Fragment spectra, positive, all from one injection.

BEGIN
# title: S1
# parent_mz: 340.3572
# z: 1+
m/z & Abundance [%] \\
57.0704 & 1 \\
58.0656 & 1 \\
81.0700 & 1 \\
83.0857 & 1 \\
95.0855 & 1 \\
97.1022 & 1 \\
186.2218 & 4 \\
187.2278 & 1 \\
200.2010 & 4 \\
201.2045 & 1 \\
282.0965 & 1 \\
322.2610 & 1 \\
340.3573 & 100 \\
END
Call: The ion is C22H46NO+. Confidence 1.00. Observed at 5.0 min.
Peak formulas, by exact mass: 57.0704 = C4H9+ | 58.0656 = C3H8N+ | 81.0700 = C6H9+ | 83.0857 = C6H11+ | 95.0855 = C7H11+ | 97.1022 = C7H13+ | 186.2218 = C12H28N+ | 200.2010 = C12H26NO+ | 340.3573 = C22H46NO+ precursor

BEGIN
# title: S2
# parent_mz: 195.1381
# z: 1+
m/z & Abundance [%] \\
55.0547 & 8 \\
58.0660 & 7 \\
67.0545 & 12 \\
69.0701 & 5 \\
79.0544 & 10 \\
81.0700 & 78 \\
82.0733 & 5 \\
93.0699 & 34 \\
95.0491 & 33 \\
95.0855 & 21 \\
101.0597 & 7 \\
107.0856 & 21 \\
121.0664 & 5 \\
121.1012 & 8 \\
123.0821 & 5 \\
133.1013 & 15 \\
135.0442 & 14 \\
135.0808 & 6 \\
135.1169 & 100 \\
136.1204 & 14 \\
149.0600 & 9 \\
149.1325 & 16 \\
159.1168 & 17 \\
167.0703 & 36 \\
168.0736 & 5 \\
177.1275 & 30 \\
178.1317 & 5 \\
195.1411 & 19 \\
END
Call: The ion is C12H19O2+. Confidence 1.00. Observed at 5.0 min.
Peak formulas, by exact mass: 55.0547 = C4H7+ | 67.0545 = C5H7+ | 69.0701 = C5H9+ | 79.0544 = C6H7+ | 81.0700 = C6H9+ | 93.0699 = C7H9+ | 95.0491 = C6H7O+ | 95.0855 = C7H11+ | 101.0597 = C5H9O2+ | 107.0856 = C8H11+ | 121.1012 = C9H13+ | 133.1013 = C10H13+ | 135.0808 = C9H11O+ | 135.1169 = C10H15+ | 149.1325 = C11H17+ | 159.1168 = C12H15+ | 177.1275 = C12H17O+

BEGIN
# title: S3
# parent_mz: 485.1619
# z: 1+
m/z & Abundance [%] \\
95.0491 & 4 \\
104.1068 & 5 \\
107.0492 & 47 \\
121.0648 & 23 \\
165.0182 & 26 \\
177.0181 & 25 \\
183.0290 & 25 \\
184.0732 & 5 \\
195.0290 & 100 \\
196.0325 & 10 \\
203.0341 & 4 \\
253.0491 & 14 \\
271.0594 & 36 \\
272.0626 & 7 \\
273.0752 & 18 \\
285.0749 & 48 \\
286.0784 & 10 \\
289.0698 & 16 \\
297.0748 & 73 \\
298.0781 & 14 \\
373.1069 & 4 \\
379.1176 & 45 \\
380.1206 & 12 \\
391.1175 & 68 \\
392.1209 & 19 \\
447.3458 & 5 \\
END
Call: Ion C29H25O7+, likely [M+H]+ of C29H24O7; structure open. Confidence 0.98. Observed at 5.0 min.
Peak formulas, by exact mass: 95.0491 = C6H7O+ | 107.0492 = C7H7O+ | 121.0648 = C8H9O+ | 165.0182 = C8H5O4+ | 177.0181 = C9H5O4+ | 183.0290 = C8H7O5+ | 195.0290 = C9H7O5+ | 203.0341 = C11H7O4+ | 253.0491 = C15H9O4+ | 271.0594 = C15H11O5+ | 273.0752 = C15H13O5+ | 285.0749 = C16H13O5+ | 289.0698 = C15H13O6+ | 297.0748 = C17H13O5+ | 373.1069 = C23H17O5+ | 379.1176 = C22H19O6+ | 391.1175 = C23H19O6+

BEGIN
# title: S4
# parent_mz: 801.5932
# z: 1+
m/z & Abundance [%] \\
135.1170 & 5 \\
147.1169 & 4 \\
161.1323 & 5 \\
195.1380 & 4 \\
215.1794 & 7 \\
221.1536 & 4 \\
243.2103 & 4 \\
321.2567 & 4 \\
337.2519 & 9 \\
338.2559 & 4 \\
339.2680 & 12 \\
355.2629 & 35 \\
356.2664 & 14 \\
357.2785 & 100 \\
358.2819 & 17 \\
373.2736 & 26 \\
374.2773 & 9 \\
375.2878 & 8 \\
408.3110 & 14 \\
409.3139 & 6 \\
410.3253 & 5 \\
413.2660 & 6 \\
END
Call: No annotation. Observed at 5.1 min.

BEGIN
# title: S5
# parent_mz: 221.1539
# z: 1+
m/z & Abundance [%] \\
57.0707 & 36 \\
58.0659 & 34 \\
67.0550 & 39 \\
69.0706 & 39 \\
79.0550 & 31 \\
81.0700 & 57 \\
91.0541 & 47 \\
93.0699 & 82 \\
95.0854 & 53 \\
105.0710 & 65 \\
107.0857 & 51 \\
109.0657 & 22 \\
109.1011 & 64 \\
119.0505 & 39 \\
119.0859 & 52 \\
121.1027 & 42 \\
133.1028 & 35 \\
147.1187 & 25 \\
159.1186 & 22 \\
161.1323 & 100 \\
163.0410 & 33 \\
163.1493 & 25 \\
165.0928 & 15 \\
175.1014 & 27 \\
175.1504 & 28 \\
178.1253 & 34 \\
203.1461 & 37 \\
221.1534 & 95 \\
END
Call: The ion is C14H21O2+. Confidence 1.00. Observed at 5.1 min.
Peak formulas, by exact mass: 57.0707 = C4H9+ | 67.0550 = C5H7+ | 69.0706 = C5H9+ | 79.0550 = C6H7+ | 81.0700 = C6H9+ | 91.0541 = C7H7+ | 93.0699 = C7H9+ | 95.0854 = C7H11+ | 105.0710 = C8H9+ | 107.0857 = C8H11+ | 109.0657 = C7H9O+ | 109.1011 = C8H13+ | 119.0859 = C9H11+ | 161.1323 = C12H17+ | 163.1493 = C12H19+ | 221.1534 = C14H21O2+ precursor

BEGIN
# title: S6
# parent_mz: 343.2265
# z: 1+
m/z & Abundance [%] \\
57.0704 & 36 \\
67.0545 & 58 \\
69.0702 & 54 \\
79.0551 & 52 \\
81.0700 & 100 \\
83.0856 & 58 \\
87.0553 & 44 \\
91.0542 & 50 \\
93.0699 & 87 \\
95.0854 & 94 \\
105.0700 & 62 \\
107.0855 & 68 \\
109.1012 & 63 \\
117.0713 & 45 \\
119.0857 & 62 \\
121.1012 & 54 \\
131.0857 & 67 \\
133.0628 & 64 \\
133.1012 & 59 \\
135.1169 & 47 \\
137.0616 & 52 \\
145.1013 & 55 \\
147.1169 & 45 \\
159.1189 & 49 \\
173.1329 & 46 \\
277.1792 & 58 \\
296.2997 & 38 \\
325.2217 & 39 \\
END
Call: The ion is C22H31O3+. Confidence 1.00. Observed at 5.1 min.
Peak formulas, by exact mass: 57.0704 = C4H9+ | 67.0545 = C5H7+ | 69.0702 = C5H9+ | 79.0551 = C6H7+ | 81.0700 = C6H9+ | 83.0856 = C6H11+ | 91.0542 = C7H7+ | 93.0699 = C7H9+ | 95.0854 = C7H11+ | 105.0700 = C8H9+ | 107.0855 = C8H11+ | 109.1012 = C8H13+ | 119.0857 = C9H11+ | 121.1012 = C9H13+ | 131.0857 = C10H11+ | 133.1012 = C10H13+ | 135.1169 = C10H15+ | 145.1013 = C11H13+ | 147.1169 = C11H15+ | 173.1329 = C13H17+ | 277.1792 = C17H25O3+
Chance of each structure for C22H32O4 [M+H-H2O]+: Iloprost, CC#CCC(C)C(O)C=CC1C(O)CC2CC(=CCCCC(=O)O)CC21 20% | other 80%

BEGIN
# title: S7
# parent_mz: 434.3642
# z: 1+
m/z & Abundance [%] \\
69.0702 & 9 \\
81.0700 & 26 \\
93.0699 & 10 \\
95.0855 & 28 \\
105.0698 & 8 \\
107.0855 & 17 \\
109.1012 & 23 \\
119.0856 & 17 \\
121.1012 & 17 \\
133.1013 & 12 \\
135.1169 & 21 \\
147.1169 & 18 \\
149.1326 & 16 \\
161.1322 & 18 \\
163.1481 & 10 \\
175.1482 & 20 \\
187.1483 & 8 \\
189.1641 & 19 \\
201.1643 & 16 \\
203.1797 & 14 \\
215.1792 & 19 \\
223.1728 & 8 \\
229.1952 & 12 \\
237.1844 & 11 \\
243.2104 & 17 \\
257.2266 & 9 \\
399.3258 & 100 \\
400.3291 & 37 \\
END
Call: The ion is C27H48NO3+. Confidence 1.00. Observed at 5.1 min.
Peak formulas, by exact mass: 69.0702 = C5H9+ | 81.0700 = C6H9+ | 93.0699 = C7H9+ | 95.0855 = C7H11+ | 105.0698 = C8H9+ | 107.0855 = C8H11+ | 109.1012 = C8H13+ | 119.0856 = C9H11+ | 121.1012 = C9H13+ | 133.1013 = C10H13+ | 135.1169 = C10H15+ | 147.1169 = C11H15+ | 149.1326 = C11H17+ | 161.1322 = C12H17+ | 163.1481 = C12H19+ | 175.1482 = C13H19+ | 187.1483 = C14H19+ | 189.1641 = C14H21+ | 201.1643 = C15H21+ | 203.1797 = C15H23+ | 215.1792 = C16H23+ | 229.1952 = C17H25+ | 237.1844 = C15H25O2+ | 243.2104 = C18H27+ | 257.2266 = C19H29+ | 399.3258 = C27H43O2+
Chance of each structure for C27H44O3 [M+NH4]+: 3-hydroxy-5-cholestenoic acid, CC(CCCC(C)C1CCC2C3CC=C4CC(O)CCC4(C)C3CCC12C)C(=O)O 30% | other 70%

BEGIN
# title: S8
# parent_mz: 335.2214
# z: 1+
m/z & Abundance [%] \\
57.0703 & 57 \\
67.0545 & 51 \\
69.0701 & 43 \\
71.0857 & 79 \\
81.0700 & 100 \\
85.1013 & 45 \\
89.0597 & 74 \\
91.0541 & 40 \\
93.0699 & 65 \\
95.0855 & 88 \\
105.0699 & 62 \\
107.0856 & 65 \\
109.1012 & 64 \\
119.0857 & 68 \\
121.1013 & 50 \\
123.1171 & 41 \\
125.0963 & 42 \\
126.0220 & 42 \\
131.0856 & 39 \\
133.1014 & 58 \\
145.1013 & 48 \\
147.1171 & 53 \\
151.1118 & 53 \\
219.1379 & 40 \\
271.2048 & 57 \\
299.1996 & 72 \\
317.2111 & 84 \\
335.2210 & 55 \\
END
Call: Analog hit: FA 18:2;O3 | [M+H-2H2O]+ | delta +42.0106 | +C2H2O. Ion formula C20H31O4+. The link is tentative. Observed at 5.2 min.
Peak formulas, by exact mass: 67.0545 = C5H7+ | 69.0701 = C5H9+ | 81.0700 = C6H9+ | 91.0541 = C7H7+ | 93.0699 = C7H9+ | 95.0855 = C7H11+ | 105.0699 = C8H9+ | 107.0856 = C8H11+ | 109.1012 = C8H13+ | 119.0857 = C9H11+ | 121.1013 = C9H13+ | 123.1171 = C9H15+ | 125.0963 = C8H13O+ | 131.0856 = C10H11+ | 133.1014 = C10H13+ | 145.1013 = C11H13+ | 147.1171 = C11H15+ | 151.1118 = C10H15O+ | 271.2048 = C19H27O+ | 299.1996 = C20H27O2+ | 317.2111 = C20H29O3+ | 335.2210 = C20H31O4+ precursor

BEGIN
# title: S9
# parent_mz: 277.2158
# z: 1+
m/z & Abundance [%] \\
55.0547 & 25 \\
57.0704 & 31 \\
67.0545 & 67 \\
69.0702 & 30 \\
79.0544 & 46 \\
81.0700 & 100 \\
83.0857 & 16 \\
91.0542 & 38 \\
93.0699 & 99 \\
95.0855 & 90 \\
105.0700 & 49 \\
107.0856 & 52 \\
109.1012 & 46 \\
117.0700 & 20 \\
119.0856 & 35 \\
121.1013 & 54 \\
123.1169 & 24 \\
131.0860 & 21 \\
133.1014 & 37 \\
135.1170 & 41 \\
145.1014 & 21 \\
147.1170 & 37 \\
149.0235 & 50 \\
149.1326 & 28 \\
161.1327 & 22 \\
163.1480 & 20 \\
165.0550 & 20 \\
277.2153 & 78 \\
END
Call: The ion is C18H29O2+. Confidence 1.00. Observed at 5.2 min.
Peak formulas, by exact mass: 55.0547 = C4H7+ | 57.0704 = C4H9+ | 67.0545 = C5H7+ | 69.0702 = C5H9+ | 79.0544 = C6H7+ | 81.0700 = C6H9+ | 83.0857 = C6H11+ | 91.0542 = C7H7+ | 93.0699 = C7H9+ | 95.0855 = C7H11+ | 105.0700 = C8H9+ | 107.0856 = C8H11+ | 109.1012 = C8H13+ | 117.0700 = C9H9+ | 119.0856 = C9H11+ | 121.1013 = C9H13+ | 123.1169 = C9H15+ | 131.0860 = C10H11+ | 133.1014 = C10H13+ | 135.1170 = C10H15+ | 145.1014 = C11H13+ | 147.1170 = C11H15+ | 149.1326 = C11H17+ | 161.1327 = C12H17+ | 163.1480 = C12H19+ | 277.2153 = C18H29O2+ precursor

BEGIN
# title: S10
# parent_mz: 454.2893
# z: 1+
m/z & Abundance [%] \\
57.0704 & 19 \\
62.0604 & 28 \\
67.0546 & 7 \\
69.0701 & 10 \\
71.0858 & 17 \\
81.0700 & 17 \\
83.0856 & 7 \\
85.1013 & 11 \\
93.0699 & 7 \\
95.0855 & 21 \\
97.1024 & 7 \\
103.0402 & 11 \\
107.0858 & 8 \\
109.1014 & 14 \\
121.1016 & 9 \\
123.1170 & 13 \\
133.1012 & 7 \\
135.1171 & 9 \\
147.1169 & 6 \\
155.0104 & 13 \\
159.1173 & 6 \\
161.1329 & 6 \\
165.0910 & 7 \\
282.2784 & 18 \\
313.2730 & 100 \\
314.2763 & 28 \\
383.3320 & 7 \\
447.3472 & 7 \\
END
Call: [M+H]+ of LPE 16:0, C21H44NO7P; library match, given at the level the spectrum supports. Observed at 5.2 min.
Peak formulas, by exact mass: 57.0704 = C4H9+ | 62.0604 = C2H8NO+ | 67.0546 = C5H7+ | 69.0701 = C5H9+ | 71.0858 = C5H11+ | 81.0700 = C6H9+ | 83.0856 = C6H11+ | 85.1013 = C6H13+ | 93.0699 = C7H9+ | 95.0855 = C7H11+ | 107.0858 = C8H11+ | 109.1014 = C8H13+ | 121.1016 = C9H13+ | 123.1170 = C9H15+ | 133.1012 = C10H13+ | 135.1171 = C10H15+ | 147.1169 = C11H15+ | 155.0104 = C3H8O5P+ | 159.1173 = C12H15+ | 161.1329 = C12H17+ | 282.2784 = C18H36NO+ | 313.2730 = C19H37O3+

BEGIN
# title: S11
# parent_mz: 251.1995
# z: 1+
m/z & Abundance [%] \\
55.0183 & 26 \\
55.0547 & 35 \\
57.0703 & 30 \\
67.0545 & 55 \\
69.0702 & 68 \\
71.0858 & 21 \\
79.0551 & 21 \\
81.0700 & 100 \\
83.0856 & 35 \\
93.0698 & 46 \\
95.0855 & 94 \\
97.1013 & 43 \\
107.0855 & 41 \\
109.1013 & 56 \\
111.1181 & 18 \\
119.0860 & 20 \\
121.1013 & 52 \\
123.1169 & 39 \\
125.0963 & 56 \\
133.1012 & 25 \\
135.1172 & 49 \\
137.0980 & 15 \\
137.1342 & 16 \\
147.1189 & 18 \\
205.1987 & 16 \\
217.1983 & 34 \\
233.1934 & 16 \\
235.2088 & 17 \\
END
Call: The ion is C16H27O2+. Confidence 1.00. Observed at 5.2 min.
Peak formulas, by exact mass: 55.0183 = C3H3O+ | 55.0547 = C4H7+ | 57.0703 = C4H9+ | 67.0545 = C5H7+ | 69.0702 = C5H9+ | 71.0858 = C5H11+ | 79.0551 = C6H7+ | 81.0700 = C6H9+ | 83.0856 = C6H11+ | 93.0698 = C7H9+ | 95.0855 = C7H11+ | 97.1013 = C7H13+ | 107.0855 = C8H11+ | 109.1013 = C8H13+ | 119.0860 = C9H11+ | 121.1013 = C9H13+ | 123.1169 = C9H15+ | 125.0963 = C8H13O+ | 133.1012 = C10H13+ | 135.1172 = C10H15+

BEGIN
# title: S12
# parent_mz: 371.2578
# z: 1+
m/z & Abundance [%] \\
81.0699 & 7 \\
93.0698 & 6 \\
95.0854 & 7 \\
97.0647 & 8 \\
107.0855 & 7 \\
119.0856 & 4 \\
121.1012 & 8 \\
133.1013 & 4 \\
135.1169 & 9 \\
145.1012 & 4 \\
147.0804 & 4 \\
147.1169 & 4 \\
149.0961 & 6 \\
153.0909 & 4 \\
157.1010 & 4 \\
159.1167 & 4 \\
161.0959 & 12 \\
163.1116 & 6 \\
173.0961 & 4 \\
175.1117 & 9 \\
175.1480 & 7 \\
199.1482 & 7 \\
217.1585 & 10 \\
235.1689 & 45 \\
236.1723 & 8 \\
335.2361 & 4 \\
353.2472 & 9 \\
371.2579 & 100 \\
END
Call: The ion is C24H35O3+. Likely class: Steroids and steroid derivatives. Confidence 1.00. Observed at 5.2 min.
Peak formulas, by exact mass: 81.0699 = C6H9+ | 93.0698 = C7H9+ | 95.0854 = C7H11+ | 97.0647 = C6H9O+ | 107.0855 = C8H11+ | 119.0856 = C9H11+ | 121.1012 = C9H13+ | 133.1013 = C10H13+ | 135.1169 = C10H15+ | 145.1012 = C11H13+ | 147.0804 = C10H11O+ | 147.1169 = C11H15+ | 149.0961 = C10H13O+ | 153.0909 = C9H13O2+ | 157.1010 = C12H13+ | 159.1167 = C12H15+ | 161.0959 = C11H13O+ | 163.1116 = C11H15O+ | 173.0961 = C12H13O+ | 175.1117 = C12H15O+ | 175.1480 = C13H19+ | 199.1482 = C15H19+ | 217.1585 = C15H21O+ | 235.1689 = C15H23O2+ | 335.2361 = C24H31O+ | 353.2472 = C24H33O2+ | 371.2579 = C24H35O3+ precursor

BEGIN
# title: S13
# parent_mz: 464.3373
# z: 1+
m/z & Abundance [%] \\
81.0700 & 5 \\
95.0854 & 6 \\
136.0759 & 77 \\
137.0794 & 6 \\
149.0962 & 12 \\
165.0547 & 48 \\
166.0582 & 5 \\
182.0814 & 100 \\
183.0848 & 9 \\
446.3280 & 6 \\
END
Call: Ion C27H46NO5+, likely [M+H]+ of C27H45NO5; structure open. Confidence 0.99. Observed at 5.3 min.
Peak formulas, by exact mass: 81.0700 = C6H9+ | 95.0854 = C7H11+ | 136.0759 = C8H10NO+ | 149.0962 = C10H13O+ | 165.0547 = C9H9O3+ | 182.0814 = C9H12NO3+ | 446.3280 = C27H44NO4+

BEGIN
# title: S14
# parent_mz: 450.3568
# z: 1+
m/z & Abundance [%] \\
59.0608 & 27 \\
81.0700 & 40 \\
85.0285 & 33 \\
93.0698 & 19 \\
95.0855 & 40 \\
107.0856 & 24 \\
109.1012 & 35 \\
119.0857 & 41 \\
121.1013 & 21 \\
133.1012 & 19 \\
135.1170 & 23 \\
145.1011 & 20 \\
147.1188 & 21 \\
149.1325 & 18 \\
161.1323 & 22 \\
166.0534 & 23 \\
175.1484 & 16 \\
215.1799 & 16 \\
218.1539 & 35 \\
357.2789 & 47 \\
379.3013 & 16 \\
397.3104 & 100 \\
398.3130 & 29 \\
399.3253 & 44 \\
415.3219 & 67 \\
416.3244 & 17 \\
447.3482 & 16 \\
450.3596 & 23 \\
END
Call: The ion is C27H48NO4+. Confidence 0.91. Observed at 5.3 min.
Peak formulas, by exact mass: 81.0700 = C6H9+ | 85.0285 = C4H5O2+ | 93.0698 = C7H9+ | 95.0855 = C7H11+ | 107.0856 = C8H11+ | 109.1012 = C8H13+ | 119.0857 = C9H11+ | 121.1013 = C9H13+ | 133.1012 = C10H13+ | 135.1170 = C10H15+ | 145.1011 = C11H13+ | 149.1325 = C11H17+ | 161.1323 = C12H17+ | 175.1484 = C13H19+ | 215.1799 = C16H23+ | 218.1539 = C14H20NO+ | 357.2789 = C24H37O2+ | 379.3013 = C27H39O+ | 397.3104 = C27H41O2+ | 415.3219 = C27H43O3+ | 450.3596 = C27H48NO4+ precursor

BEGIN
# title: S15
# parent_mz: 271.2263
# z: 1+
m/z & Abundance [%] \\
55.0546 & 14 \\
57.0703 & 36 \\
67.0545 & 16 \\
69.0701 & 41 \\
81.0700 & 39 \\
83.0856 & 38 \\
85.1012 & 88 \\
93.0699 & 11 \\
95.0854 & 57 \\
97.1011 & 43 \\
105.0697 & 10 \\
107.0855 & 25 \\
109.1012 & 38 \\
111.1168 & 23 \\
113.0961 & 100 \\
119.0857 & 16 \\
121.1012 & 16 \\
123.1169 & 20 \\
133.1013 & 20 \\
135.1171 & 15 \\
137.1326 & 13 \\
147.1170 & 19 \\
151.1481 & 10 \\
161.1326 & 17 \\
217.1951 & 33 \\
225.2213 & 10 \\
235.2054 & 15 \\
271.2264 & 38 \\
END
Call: Ion C16H31O3+, likely [M+H]+ of C16H30O3; structure open. Confidence 0.88. Observed at 5.3 min.
Peak formulas, by exact mass: 55.0546 = C4H7+ | 57.0703 = C4H9+ | 67.0545 = C5H7+ | 69.0701 = C5H9+ | 81.0700 = C6H9+ | 83.0856 = C6H11+ | 85.1012 = C6H13+ | 93.0699 = C7H9+ | 95.0854 = C7H11+ | 97.1011 = C7H13+ | 105.0697 = C8H9+ | 107.0855 = C8H11+ | 109.1012 = C8H13+ | 111.1168 = C8H15+ | 113.0961 = C7H13O+ | 119.0857 = C9H11+ | 121.1012 = C9H13+ | 123.1169 = C9H15+ | 133.1013 = C10H13+ | 135.1171 = C10H15+ | 137.1326 = C10H17+ | 147.1170 = C11H15+ | 151.1481 = C11H19+ | 217.1951 = C16H25+ | 225.2213 = C15H29O+ | 235.2054 = C16H27O+ | 271.2264 = C16H31O3+ precursor

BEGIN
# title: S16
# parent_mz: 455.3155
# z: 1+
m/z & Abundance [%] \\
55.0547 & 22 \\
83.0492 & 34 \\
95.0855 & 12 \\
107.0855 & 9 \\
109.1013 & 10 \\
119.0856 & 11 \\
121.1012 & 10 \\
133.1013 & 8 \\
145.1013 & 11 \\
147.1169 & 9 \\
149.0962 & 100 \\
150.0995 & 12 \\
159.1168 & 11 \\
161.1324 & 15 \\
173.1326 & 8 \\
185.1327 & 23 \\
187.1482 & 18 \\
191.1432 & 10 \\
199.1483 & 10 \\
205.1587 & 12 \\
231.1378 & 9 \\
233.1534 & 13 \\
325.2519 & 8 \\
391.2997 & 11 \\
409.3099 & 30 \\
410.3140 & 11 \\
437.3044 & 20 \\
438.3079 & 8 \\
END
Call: The ion is C29H43O4+. Confidence 0.97. Observed at 5.3 min.
Peak formulas, by exact mass: 55.0547 = C4H7+ | 83.0492 = C5H7O+ | 95.0855 = C7H11+ | 107.0855 = C8H11+ | 109.1013 = C8H13+ | 119.0856 = C9H11+ | 121.1012 = C9H13+ | 133.1013 = C10H13+ | 145.1013 = C11H13+ | 147.1169 = C11H15+ | 149.0962 = C10H13O+ | 159.1168 = C12H15+ | 161.1324 = C12H17+ | 173.1326 = C13H17+ | 185.1327 = C14H17+ | 187.1482 = C14H19+ | 191.1432 = C13H19O+ | 199.1483 = C15H19+ | 205.1587 = C14H21O+ | 231.1378 = C15H19O2+ | 233.1534 = C15H21O2+ | 325.2519 = C23H33O+ | 391.2997 = C28H39O+ | 409.3099 = C28H41O2+ | 437.3044 = C29H41O3+

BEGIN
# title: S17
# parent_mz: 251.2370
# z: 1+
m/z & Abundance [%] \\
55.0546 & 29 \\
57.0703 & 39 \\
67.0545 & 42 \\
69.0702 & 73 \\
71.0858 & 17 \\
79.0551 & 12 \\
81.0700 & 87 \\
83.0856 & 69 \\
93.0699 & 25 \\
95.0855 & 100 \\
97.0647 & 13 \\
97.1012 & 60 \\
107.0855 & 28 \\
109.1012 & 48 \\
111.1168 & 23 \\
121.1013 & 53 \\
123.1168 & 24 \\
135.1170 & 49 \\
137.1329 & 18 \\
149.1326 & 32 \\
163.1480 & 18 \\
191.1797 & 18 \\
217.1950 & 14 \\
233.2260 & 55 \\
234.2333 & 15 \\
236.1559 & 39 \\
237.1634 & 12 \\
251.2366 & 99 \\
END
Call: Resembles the [M+H-H2O]+ spectrum of FA 18:1 (m/z 265.2526); the precursor differs by -CH2. That gives C17H31O+. Observed at 5.4 min.
Peak formulas, by exact mass: 55.0546 = C4H7+ | 57.0703 = C4H9+ | 67.0545 = C5H7+ | 69.0702 = C5H9+ | 71.0858 = C5H11+ | 79.0551 = C6H7+ | 81.0700 = C6H9+ | 83.0856 = C6H11+ | 93.0699 = C7H9+ | 95.0855 = C7H11+ | 97.0647 = C6H9O+ | 97.1012 = C7H13+ | 107.0855 = C8H11+ | 109.1012 = C8H13+ | 111.1168 = C8H15+ | 121.1013 = C9H13+ | 123.1168 = C9H15+ | 135.1170 = C10H15+ | 137.1329 = C10H17+ | 149.1326 = C11H17+ | 163.1480 = C12H19+ | 191.1797 = C14H23+ | 233.2260 = C17H29+ | 251.2366 = C17H31O+ precursor

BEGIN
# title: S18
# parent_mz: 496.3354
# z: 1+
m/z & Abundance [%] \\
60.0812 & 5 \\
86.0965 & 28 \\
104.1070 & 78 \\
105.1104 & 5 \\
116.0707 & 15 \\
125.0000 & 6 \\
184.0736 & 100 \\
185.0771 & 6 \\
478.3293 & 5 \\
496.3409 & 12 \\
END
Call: Lipid LPC 16:0 (C24H50NO7P, [M+H]+), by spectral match. Observed at 5.4 min.
Peak formulas, by exact mass: 60.0812 = C3H10N+ | 86.0965 = C5H12N+ | 104.1070 = C5H14NO+ | 125.0000 = C2H6O4P+ | 184.0736 = C5H15NO4P+ | 478.3293 = C24H49NO6P+ | 496.3409 = C24H51NO7P+ precursor

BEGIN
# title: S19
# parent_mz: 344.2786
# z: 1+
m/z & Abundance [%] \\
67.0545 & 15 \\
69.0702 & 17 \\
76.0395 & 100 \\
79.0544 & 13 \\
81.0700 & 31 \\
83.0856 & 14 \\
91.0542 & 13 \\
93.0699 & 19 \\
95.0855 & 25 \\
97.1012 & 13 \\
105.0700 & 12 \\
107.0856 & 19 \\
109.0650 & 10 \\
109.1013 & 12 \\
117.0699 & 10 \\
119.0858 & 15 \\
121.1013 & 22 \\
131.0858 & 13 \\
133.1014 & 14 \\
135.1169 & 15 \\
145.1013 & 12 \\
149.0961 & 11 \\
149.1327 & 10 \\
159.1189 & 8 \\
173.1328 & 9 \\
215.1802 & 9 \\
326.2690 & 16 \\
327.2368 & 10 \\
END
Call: The ion is C19H38NO4+. Confidence 1.00. Observed at 5.4 min.
Peak formulas, by exact mass: 67.0545 = C5H7+ | 69.0702 = C5H9+ | 76.0395 = C2H6NO2+ | 79.0544 = C6H7+ | 81.0700 = C6H9+ | 83.0856 = C6H11+ | 91.0542 = C7H7+ | 93.0699 = C7H9+ | 95.0855 = C7H11+ | 97.1012 = C7H13+ | 105.0700 = C8H9+ | 107.0856 = C8H11+ | 109.0650 = C7H9O+ | 109.1013 = C8H13+ | 117.0699 = C9H9+ | 119.0858 = C9H11+ | 121.1013 = C9H13+ | 131.0858 = C10H11+ | 133.1014 = C10H13+ | 135.1169 = C10H15+ | 145.1013 = C11H13+ | 149.0961 = C10H13O+ | 149.1327 = C11H17+ | 173.1328 = C13H17+ | 215.1802 = C16H23+ | 326.2690 = C19H36NO3+

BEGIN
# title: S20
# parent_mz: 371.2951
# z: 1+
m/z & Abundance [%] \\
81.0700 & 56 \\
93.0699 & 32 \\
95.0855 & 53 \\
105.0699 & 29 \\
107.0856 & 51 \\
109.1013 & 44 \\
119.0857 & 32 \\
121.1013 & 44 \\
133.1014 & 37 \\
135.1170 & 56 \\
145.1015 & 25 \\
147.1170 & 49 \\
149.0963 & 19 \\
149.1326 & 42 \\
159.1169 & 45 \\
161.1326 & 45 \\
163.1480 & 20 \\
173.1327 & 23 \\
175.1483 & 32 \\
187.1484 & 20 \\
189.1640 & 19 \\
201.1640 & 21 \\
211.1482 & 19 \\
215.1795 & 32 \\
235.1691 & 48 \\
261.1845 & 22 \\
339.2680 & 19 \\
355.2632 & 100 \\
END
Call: Unassigned. Observed at 5.4 min.

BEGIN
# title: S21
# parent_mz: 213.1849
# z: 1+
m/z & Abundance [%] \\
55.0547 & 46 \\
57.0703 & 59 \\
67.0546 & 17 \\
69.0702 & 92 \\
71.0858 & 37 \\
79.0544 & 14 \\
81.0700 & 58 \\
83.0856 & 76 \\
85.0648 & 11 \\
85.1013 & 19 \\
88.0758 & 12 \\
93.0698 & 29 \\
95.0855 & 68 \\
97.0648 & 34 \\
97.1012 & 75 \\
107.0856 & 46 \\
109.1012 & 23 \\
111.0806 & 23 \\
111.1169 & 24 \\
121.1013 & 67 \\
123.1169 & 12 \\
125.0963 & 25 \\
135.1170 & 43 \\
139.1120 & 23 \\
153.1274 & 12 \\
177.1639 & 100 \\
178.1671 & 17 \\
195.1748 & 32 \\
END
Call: The ion is C13H25O2+. Confidence 1.00. Observed at 5.5 min.
Peak formulas, by exact mass: 55.0547 = C4H7+ | 57.0703 = C4H9+ | 67.0546 = C5H7+ | 69.0702 = C5H9+ | 71.0858 = C5H11+ | 79.0544 = C6H7+ | 81.0700 = C6H9+ | 83.0856 = C6H11+ | 85.0648 = C5H9O+ | 85.1013 = C6H13+ | 93.0698 = C7H9+ | 95.0855 = C7H11+ | 97.0648 = C6H9O+ | 97.1012 = C7H13+ | 107.0856 = C8H11+ | 109.1012 = C8H13+ | 111.0806 = C7H11O+ | 111.1169 = C8H15+ | 123.1169 = C9H15+ | 125.0963 = C8H13O+ | 135.1170 = C10H15+ | 139.1120 = C9H15O+ | 153.1274 = C10H17O+ | 177.1639 = C13H21+ | 195.1748 = C13H23O+
Chance of each structure: 13-Hydroxytridecanoic acid, O=C(O)CCCCCCCCCCCCO as [M+H-H2O]+ 4% | delta-Tridecalactone, CCCCCCCCC1CCCC(=O)O1 as [M+H]+ 4% | 8-hydroxytridecanoic acid, CCCCCC(O)CCCCCCC(=O)O as [M+H-H2O]+ 3% | other 89%

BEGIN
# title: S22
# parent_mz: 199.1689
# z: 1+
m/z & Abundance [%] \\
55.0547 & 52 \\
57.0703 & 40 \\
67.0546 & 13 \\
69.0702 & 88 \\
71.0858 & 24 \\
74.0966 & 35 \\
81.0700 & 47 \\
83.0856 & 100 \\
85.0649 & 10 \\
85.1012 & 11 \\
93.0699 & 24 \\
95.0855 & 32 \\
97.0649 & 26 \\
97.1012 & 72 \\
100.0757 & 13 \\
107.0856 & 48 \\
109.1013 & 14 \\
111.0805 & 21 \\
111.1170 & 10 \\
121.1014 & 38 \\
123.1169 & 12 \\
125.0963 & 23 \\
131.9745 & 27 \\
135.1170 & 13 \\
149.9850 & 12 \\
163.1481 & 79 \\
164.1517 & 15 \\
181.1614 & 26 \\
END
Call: The ion is C12H23O2+. Confidence 1.00. Observed at 5.5 min.
Peak formulas, by exact mass: 55.0547 = C4H7+ | 57.0703 = C4H9+ | 67.0546 = C5H7+ | 69.0702 = C5H9+ | 71.0858 = C5H11+ | 81.0700 = C6H9+ | 83.0856 = C6H11+ | 85.0649 = C5H9O+ | 85.1012 = C6H13+ | 93.0699 = C7H9+ | 95.0855 = C7H11+ | 97.0649 = C6H9O+ | 97.1012 = C7H13+ | 107.0856 = C8H11+ | 109.1013 = C8H13+ | 111.0805 = C7H11O+ | 111.1170 = C8H15+ | 121.1014 = C9H13+ | 123.1169 = C9H15+ | 125.0963 = C8H13O+ | 135.1170 = C10H15+ | 163.1481 = C12H19+
Chance of each structure: 5-Dodecanolide, CCCCCCCC1CCCC(=O)O1 as [M+H]+ 30% | 3-hydroxylauric acid, CCCCCCCCCC(O)CC(=O)O as [M+H-H2O]+ 3% | other 67%

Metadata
Organism: Mus musculus
Instrument: Q-Exactive
Study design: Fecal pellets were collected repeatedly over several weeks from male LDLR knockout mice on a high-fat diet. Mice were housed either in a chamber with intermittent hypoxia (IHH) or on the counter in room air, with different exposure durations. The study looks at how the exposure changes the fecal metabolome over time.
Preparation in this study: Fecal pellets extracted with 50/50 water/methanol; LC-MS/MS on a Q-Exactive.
Time: collection 13
Latitude and longitude as deposited: 32.84 N, 117.26 W
Dose: 6 weeks
Medium: high-fat diet
Treatment: room air control
Material: feces
Genotype: LDLR knockout
Cage: 8
Setting: On counter
Extract: 50/50 water/methanol
Data set: Mouse Fecal Metabolites
